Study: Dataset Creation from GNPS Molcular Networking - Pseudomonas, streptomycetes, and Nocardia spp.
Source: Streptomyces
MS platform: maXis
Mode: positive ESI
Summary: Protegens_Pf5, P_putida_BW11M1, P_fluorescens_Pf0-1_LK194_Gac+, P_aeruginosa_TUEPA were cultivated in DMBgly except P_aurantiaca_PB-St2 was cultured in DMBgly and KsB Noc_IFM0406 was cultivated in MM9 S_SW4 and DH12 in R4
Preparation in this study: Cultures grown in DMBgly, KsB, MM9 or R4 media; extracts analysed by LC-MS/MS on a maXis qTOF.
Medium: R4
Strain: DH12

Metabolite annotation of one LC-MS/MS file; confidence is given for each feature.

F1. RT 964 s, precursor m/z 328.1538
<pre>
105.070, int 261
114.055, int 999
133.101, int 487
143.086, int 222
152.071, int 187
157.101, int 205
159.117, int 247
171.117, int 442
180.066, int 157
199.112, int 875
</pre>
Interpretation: Composition C19H22NO4+; not identified further.
Peak formulas, by exact mass: m/z 105.070 C8H9+; m/z 114.055 C5H8NO2+; m/z 133.101 C10H13+; m/z 143.086 C11H11+; m/z 152.071 C8H10NO2+; m/z 157.101 C12H13+; m/z 159.117 C12H15+; m/z 171.117 C13H15+; m/z 180.066 C9H10NO3+; m/z 199.112 C14H15O+

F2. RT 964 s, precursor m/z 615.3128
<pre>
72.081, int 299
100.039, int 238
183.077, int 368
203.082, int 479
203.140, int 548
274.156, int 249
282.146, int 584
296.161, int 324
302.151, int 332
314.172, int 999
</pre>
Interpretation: Ion C30H43N6O8+, likely [M+H]+ of C30H42N6O8; structure open.
Peak formulas, by exact mass: m/z 72.081 C4H10N+; m/z 100.039 C4H6NO2+; m/z 183.077 C8H11N2O3+; m/z 203.082 C11H11N2O2+; m/z 203.140 C9H19N2O3+; m/z 274.156 C15H20N3O2+; m/z 282.146 C13H20N3O4+; m/z 296.161 C14H22N3O4+; m/z 302.151 C16H20N3O3+; m/z 314.172 C14H24N3O5+

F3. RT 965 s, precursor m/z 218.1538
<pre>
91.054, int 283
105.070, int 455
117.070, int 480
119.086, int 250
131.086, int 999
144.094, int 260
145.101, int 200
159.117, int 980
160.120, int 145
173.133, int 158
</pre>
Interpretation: Composition C14H20NO+; not identified further.
Peak formulas, by exact mass: m/z 91.054 C7H7+; m/z 105.070 C8H9+; m/z 117.070 C9H9+; m/z 119.086 C9H11+ (C5H9NO lost); m/z 131.086 C10H11+ (C4H9NO lost); m/z 144.094 C11H12+•; m/z 145.101 C11H13+ (C3H7NO lost); m/z 159.117 C12H15+ (C2H5NO lost); m/z 173.133 C13H17+ (CH3NO lost)

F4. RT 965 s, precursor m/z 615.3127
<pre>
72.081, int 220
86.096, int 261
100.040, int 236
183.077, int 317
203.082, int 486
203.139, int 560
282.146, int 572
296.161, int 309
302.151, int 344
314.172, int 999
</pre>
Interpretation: Ion C30H43N6O8+, likely [M+H]+ of C30H42N6O8; structure open.
Peak formulas, by exact mass: m/z 72.081 C4H10N+; m/z 86.096 C5H12N+; m/z 100.040 C4H6NO2+; m/z 183.077 C8H11N2O3+; m/z 203.082 C11H11N2O2+; m/z 203.139 C9H19N2O3+; m/z 282.146 C13H20N3O4+; m/z 296.161 C14H22N3O4+; m/z 302.151 C16H20N3O3+; m/z 314.172 C14H24N3O5+

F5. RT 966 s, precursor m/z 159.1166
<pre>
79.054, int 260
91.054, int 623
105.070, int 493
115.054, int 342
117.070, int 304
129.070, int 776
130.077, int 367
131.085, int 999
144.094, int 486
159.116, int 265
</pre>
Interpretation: Composition C12H15+; not identified further.
Peak formulas, by exact mass: m/z 79.054 C6H7+ (C6H8 lost); m/z 91.054 C7H7+ (C5H8 lost); m/z 105.070 C8H9+ (C4H6 lost); m/z 115.054 C9H7+ (C3H8 lost); m/z 117.070 C9H9+ (C3H6 lost); m/z 129.070 C10H9+ (C2H6 lost); m/z 131.085 C10H11+ (C2H4 lost); m/z 144.094 C11H12+•; m/z 159.116 C12H15+ (precursor)

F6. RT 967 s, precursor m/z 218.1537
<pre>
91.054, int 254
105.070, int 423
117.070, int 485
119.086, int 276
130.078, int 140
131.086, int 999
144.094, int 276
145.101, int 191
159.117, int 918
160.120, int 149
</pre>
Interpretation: Composition C14H20NO+; not identified further.
Peak formulas, by exact mass: m/z 91.054 C7H7+; m/z 105.070 C8H9+; m/z 117.070 C9H9+; m/z 119.086 C9H11+ (C5H9NO lost); m/z 130.078 C10H10+•; m/z 131.086 C10H11+ (C4H9NO lost); m/z 144.094 C11H12+•; m/z 145.101 C11H13+ (C3H7NO lost); m/z 159.117 C12H15+ (C2H5NO lost)

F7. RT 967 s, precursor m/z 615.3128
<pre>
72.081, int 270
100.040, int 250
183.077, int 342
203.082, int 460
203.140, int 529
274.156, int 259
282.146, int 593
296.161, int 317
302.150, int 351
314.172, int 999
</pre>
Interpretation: Ion C30H43N6O8+, likely [M+H]+ of C30H42N6O8; structure open.
Peak formulas, by exact mass: m/z 72.081 C4H10N+; m/z 100.040 C4H6NO2+; m/z 183.077 C8H11N2O3+; m/z 203.082 C11H11N2O2+; m/z 203.140 C9H19N2O3+; m/z 274.156 C15H20N3O2+; m/z 282.146 C13H20N3O4+; m/z 296.161 C14H22N3O4+; m/z 302.150 C16H20N3O3+; m/z 314.172 C14H24N3O5+

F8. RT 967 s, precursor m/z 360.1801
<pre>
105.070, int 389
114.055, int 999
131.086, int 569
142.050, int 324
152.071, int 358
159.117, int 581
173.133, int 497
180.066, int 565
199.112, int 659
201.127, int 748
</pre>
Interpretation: Composition C20H26NO5+; not identified further.
Peak formulas, by exact mass: m/z 105.070 C8H9+; m/z 114.055 C5H8NO2+; m/z 131.086 C10H11+; m/z 142.050 C6H8NO3+; m/z 152.071 C8H10NO2+; m/z 159.117 C12H15+; m/z 173.133 C13H17+; m/z 180.066 C9H10NO3+; m/z 199.112 C14H15O+; m/z 201.127 C14H17O+

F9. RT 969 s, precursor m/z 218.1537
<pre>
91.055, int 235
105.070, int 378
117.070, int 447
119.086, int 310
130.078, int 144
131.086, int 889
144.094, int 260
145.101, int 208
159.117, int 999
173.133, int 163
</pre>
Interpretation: Composition C14H20NO+; not identified further.
Peak formulas, by exact mass: m/z 91.055 C7H7+; m/z 105.070 C8H9+; m/z 117.070 C9H9+; m/z 119.086 C9H11+ (C5H9NO lost); m/z 130.078 C10H10+•; m/z 131.086 C10H11+ (C4H9NO lost); m/z 144.094 C11H12+•; m/z 145.101 C11H13+ (C3H7NO lost); m/z 159.117 C12H15+ (C2H5NO lost); m/z 173.133 C13H17+ (CH3NO lost)

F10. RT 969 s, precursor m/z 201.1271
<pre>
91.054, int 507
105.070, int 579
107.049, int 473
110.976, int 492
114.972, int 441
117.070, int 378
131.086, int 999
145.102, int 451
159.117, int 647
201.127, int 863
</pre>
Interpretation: Composition C14H17O+; not identified further. Possibly an in-source product of F8.
Peak formulas, by exact mass: m/z 91.054 C7H7+; m/z 105.070 C8H9+ (C6H8O lost); m/z 107.049 C7H7O+ (C7H10 lost); m/z 117.070 C9H9+ (C5H8O lost); m/z 131.086 C10H11+ (C4H6O lost); m/z 145.102 C11H13+ (C3H4O lost); m/z 159.117 C12H15+ (C2H2O lost); m/z 201.127 C14H17O+ (precursor)

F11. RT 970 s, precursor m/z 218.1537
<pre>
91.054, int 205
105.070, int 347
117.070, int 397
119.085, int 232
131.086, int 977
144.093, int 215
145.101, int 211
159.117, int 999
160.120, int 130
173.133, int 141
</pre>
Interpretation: Composition C14H20NO+; not identified further.
Peak formulas, by exact mass: m/z 91.054 C7H7+; m/z 105.070 C8H9+; m/z 117.070 C9H9+; m/z 119.085 C9H11+ (C5H9NO lost); m/z 131.086 C10H11+ (C4H9NO lost); m/z 144.093 C11H12+•; m/z 145.101 C11H13+ (C3H7NO lost); m/z 159.117 C12H15+ (C2H5NO lost); m/z 173.133 C13H17+ (CH3NO lost)

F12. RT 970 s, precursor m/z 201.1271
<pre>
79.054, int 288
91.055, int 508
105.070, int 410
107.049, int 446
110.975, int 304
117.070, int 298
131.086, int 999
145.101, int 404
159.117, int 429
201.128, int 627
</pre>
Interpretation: Composition C14H17O+; not identified further.
Peak formulas, by exact mass: m/z 79.054 C6H7+; m/z 91.055 C7H7+; m/z 105.070 C8H9+ (C6H8O lost); m/z 107.049 C7H7O+ (C7H10 lost); m/z 117.070 C9H9+ (C5H8O lost); m/z 131.086 C10H11+ (C4H6O lost); m/z 145.101 C11H13+ (C3H4O lost); m/z 159.117 C12H15+ (C2H2O lost); m/z 201.128 C14H17O+ (precursor)

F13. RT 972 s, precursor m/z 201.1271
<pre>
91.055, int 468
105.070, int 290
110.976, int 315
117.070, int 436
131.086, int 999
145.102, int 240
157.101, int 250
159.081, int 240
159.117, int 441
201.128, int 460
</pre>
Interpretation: Composition C14H17O+; not identified further.
Peak formulas, by exact mass: m/z 91.055 C7H7+; m/z 105.070 C8H9+ (C6H8O lost); m/z 117.070 C9H9+ (C5H8O lost); m/z 131.086 C10H11+ (C4H6O lost); m/z 145.102 C11H13+ (C3H4O lost); m/z 157.101 C12H13+ (C2H4O lost); m/z 159.081 C11H11O+ (C3H6 lost); m/z 159.117 C12H15+ (C2H2O lost); m/z 201.128 C14H17O+ (precursor)

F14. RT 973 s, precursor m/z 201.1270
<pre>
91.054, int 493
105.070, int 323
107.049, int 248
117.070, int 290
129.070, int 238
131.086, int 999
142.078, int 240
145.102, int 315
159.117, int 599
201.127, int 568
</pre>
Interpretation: Composition C14H17O+; not identified further.
Peak formulas, by exact mass: m/z 91.054 C7H7+; m/z 105.070 C8H9+ (C6H8O lost); m/z 107.049 C7H7O+ (C7H10 lost); m/z 117.070 C9H9+ (C5H8O lost); m/z 129.070 C10H9+ (C4H8O lost); m/z 131.086 C10H11+ (C4H6O lost); m/z 142.078 C11H10+•; m/z 145.102 C11H13+ (C3H4O lost); m/z 159.117 C12H15+ (C2H2O lost); m/z 201.127 C14H17O+ (precursor)

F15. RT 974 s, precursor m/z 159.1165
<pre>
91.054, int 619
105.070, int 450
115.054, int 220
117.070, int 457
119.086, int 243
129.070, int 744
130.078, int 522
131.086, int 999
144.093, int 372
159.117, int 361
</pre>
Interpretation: Composition C12H15+; not identified further.
Peak formulas, by exact mass: m/z 91.054 C7H7+ (C5H8 lost); m/z 105.070 C8H9+ (C4H6 lost); m/z 115.054 C9H7+ (C3H8 lost); m/z 117.070 C9H9+ (C3H6 lost); m/z 119.086 C9H11+ (C3H4 lost); m/z 129.070 C10H9+ (C2H6 lost); m/z 130.078 C10H10+•; m/z 131.086 C10H11+ (C2H4 lost); m/z 144.093 C11H12+•; m/z 159.117 C12H15+ (precursor)

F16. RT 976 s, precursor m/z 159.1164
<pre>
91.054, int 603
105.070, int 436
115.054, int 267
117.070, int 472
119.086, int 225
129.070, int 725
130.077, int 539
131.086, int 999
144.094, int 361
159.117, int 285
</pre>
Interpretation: Composition C12H15+; not identified further.
Peak formulas, by exact mass: m/z 91.054 C7H7+ (C5H8 lost); m/z 105.070 C8H9+ (C4H6 lost); m/z 115.054 C9H7+ (C3H8 lost); m/z 117.070 C9H9+ (C3H6 lost); m/z 119.086 C9H11+ (C3H4 lost); m/z 129.070 C10H9+ (C2H6 lost); m/z 130.077 C10H10+•; m/z 131.086 C10H11+ (C2H4 lost); m/z 144.094 C11H12+•; m/z 159.117 C12H15+ (precursor)

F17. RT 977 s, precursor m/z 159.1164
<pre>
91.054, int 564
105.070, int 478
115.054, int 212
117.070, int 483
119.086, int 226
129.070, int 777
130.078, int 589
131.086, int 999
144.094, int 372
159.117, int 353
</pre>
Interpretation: Composition C12H15+; not identified further.
Peak formulas, by exact mass: m/z 91.054 C7H7+ (C5H8 lost); m/z 105.070 C8H9+ (C4H6 lost); m/z 115.054 C9H7+ (C3H8 lost); m/z 117.070 C9H9+ (C3H6 lost); m/z 119.086 C9H11+ (C3H4 lost); m/z 129.070 C10H9+ (C2H6 lost); m/z 130.078 C10H10+•; m/z 131.086 C10H11+ (C2H4 lost); m/z 144.094 C11H12+•; m/z 159.117 C12H15+ (precursor)

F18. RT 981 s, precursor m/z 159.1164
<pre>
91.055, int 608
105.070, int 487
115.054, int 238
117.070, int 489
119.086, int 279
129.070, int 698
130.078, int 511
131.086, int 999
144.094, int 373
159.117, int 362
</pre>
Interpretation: Composition C12H15+; not identified further.
Peak formulas, by exact mass: m/z 91.055 C7H7+ (C5H8 lost); m/z 105.070 C8H9+ (C4H6 lost); m/z 115.054 C9H7+ (C3H8 lost); m/z 117.070 C9H9+ (C3H6 lost); m/z 119.086 C9H11+ (C3H4 lost); m/z 129.070 C10H9+ (C2H6 lost); m/z 130.078 C10H10+•; m/z 131.086 C10H11+ (C2H4 lost); m/z 144.094 C11H12+•; m/z 159.117 C12H15+ (precursor)

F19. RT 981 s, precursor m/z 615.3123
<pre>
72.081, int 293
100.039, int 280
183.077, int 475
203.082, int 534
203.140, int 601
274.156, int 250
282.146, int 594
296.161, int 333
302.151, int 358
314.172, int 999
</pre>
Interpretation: Ion C30H43N6O8+, likely [M+H]+ of C30H42N6O8; structure open.
Peak formulas, by exact mass: m/z 72.081 C4H10N+; m/z 100.039 C4H6NO2+; m/z 183.077 C8H11N2O3+; m/z 203.082 C11H11N2O2+; m/z 203.140 C9H19N2O3+; m/z 274.156 C15H20N3O2+; m/z 282.146 C13H20N3O4+; m/z 296.161 C14H22N3O4+; m/z 302.151 C16H20N3O3+; m/z 314.172 C14H24N3O5+

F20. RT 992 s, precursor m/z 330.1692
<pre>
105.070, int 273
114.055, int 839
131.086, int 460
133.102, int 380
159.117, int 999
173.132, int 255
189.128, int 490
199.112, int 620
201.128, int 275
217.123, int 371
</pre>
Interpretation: Composition C19H24NO4+; not identified further.
Peak formulas, by exact mass: m/z 105.070 C8H9+; m/z 114.055 C5H8NO2+; m/z 131.086 C10H11+; m/z 133.102 C10H13+; m/z 159.117 C12H15+; m/z 173.132 C13H17+; m/z 189.128 C13H17O+; m/z 199.112 C14H15O+; m/z 201.128 C14H17O+; m/z 217.123 C14H17O2+

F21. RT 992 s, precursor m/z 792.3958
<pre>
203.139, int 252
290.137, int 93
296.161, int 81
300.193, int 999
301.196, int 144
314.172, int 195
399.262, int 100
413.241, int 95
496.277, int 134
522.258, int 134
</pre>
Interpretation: Unknown.

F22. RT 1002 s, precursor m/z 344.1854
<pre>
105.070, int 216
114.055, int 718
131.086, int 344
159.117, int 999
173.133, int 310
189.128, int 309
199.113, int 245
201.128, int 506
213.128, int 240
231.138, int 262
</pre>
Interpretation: Composition C20H26NO4+; not identified further.
Peak formulas, by exact mass: m/z 105.070 C8H9+; m/z 114.055 C5H8NO2+; m/z 131.086 C10H11+; m/z 159.117 C12H15+; m/z 173.133 C13H17+; m/z 189.128 C13H17O+; m/z 199.113 C14H15O+; m/z 201.128 C14H17O+; m/z 213.128 C15H17O+; m/z 231.138 C15H19O2+

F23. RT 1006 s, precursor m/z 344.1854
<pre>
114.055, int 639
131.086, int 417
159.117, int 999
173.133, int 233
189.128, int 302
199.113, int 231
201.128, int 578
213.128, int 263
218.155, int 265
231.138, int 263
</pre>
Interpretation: Composition C20H26NO4+; not identified further.
Peak formulas, by exact mass: m/z 114.055 C5H8NO2+; m/z 131.086 C10H11+; m/z 159.117 C12H15+; m/z 173.133 C13H17+; m/z 189.128 C13H17O+; m/z 199.113 C14H15O+; m/z 201.128 C14H17O+; m/z 213.128 C15H17O+; m/z 218.155 C14H20NO+; m/z 231.138 C15H19O2+

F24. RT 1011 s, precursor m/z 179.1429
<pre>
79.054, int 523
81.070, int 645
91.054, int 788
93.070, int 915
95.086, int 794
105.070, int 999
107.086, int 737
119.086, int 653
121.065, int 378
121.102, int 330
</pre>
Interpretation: Composition C12H19O+; not identified further.
Peak formulas, by exact mass: m/z 79.054 C6H7+; m/z 81.070 C6H9+ (C6H10O lost); m/z 91.054 C7H7+ (C5H12O lost); m/z 93.070 C7H9+ (C5H10O lost); m/z 95.086 C7H11+ (C5H8O lost); m/z 105.070 C8H9+ (C4H10O lost); m/z 107.086 C8H11+ (C4H8O lost); m/z 119.086 C9H11+ (C3H8O lost); m/z 121.065 C8H9O+ (C4H10 lost); m/z 121.102 C9H13+ (C3H6O lost)

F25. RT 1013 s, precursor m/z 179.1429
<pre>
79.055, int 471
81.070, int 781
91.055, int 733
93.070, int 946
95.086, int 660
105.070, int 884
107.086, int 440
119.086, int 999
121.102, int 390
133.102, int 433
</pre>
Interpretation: Composition C12H19O+; not identified further.
Peak formulas, by exact mass: m/z 79.055 C6H7+; m/z 81.070 C6H9+ (C6H10O lost); m/z 91.055 C7H7+ (C5H12O lost); m/z 93.070 C7H9+ (C5H10O lost); m/z 95.086 C7H11+ (C5H8O lost); m/z 105.070 C8H9+ (C4H10O lost); m/z 107.086 C8H11+ (C4H8O lost); m/z 119.086 C9H11+ (C3H8O lost); m/z 121.102 C9H13+ (C3H6O lost); m/z 133.102 C10H13+ (C2H6O lost)

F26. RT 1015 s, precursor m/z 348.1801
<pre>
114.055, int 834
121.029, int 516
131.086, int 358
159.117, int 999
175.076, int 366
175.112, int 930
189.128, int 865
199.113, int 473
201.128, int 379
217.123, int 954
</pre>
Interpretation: Composition C19H26NO5+; not identified further.
Peak formulas, by exact mass: m/z 114.055 C5H8NO2+; m/z 121.029 C7H5O2+; m/z 131.086 C10H11+; m/z 159.117 C12H15+; m/z 175.076 C11H11O2+; m/z 175.112 C12H15O+; m/z 189.128 C13H17O+; m/z 199.113 C14H15O+; m/z 201.128 C14H17O+; m/z 217.123 C14H17O2+

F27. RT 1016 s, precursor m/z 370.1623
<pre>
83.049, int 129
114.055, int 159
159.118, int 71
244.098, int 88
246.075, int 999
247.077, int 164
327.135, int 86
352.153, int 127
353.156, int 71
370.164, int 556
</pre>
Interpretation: Ion C19H25NNaO5+, likely [M+Na]+ of C19H25NO5; structure open.
Peak formulas, by exact mass: m/z 83.049 C5H7O+; m/z 114.055 C5H8NO2+; m/z 244.098 C14H14NO3+; m/z 246.075 C11H13NNaO4+; m/z 352.153 C19H23NNaO4+ (H2O lost); m/z 370.164 C19H25NNaO5+ (precursor)

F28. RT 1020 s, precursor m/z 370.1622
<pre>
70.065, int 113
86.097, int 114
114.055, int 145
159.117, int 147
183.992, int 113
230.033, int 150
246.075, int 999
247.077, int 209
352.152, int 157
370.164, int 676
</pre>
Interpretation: Ion C19H25NNaO5+, likely [M+Na]+ of C19H25NO5; structure open.
Peak formulas, by exact mass: m/z 70.065 C4H8N+; m/z 86.097 C5H12N+; m/z 114.055 C5H8NO2+; m/z 159.117 C12H15+; m/z 246.075 C11H13NNaO4+; m/z 352.152 C19H23NNaO4+ (H2O lost); m/z 370.164 C19H25NNaO5+ (precursor)

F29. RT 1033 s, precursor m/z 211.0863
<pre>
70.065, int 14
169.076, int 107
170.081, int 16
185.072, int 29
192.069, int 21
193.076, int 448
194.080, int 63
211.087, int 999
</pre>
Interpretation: Formula C13H10N2O, ion [M+H]+. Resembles 1-acetyl beta carboline (CC(=O)c1nccc2c1[nH]c1ccccc12) but not peak for peak; possibly an isomer.
Peak formulas, by exact mass: m/z 169.076 C11H9N2+ (C2H2O lost); m/z 185.072 C11H9N2O+ (C2H2 lost); m/z 193.076 C13H9N2+ (H2O lost); m/z 211.087 C13H11N2O+ (precursor)

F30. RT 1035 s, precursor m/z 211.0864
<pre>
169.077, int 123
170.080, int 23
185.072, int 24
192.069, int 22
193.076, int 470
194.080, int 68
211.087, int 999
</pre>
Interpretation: Putatively 1-acetyl beta carboline (C13H10N2O, [M+H]+): c1cc2c([nH]c3ccccc32)c(C(C)=O)n1.
Peak formulas, by exact mass: m/z 169.077 C11H9N2+ (C2H2O lost); m/z 185.072 C11H9N2O+ (C2H2 lost); m/z 193.076 C13H9N2+ (H2O lost); m/z 211.087 C13H11N2O+ (precursor)
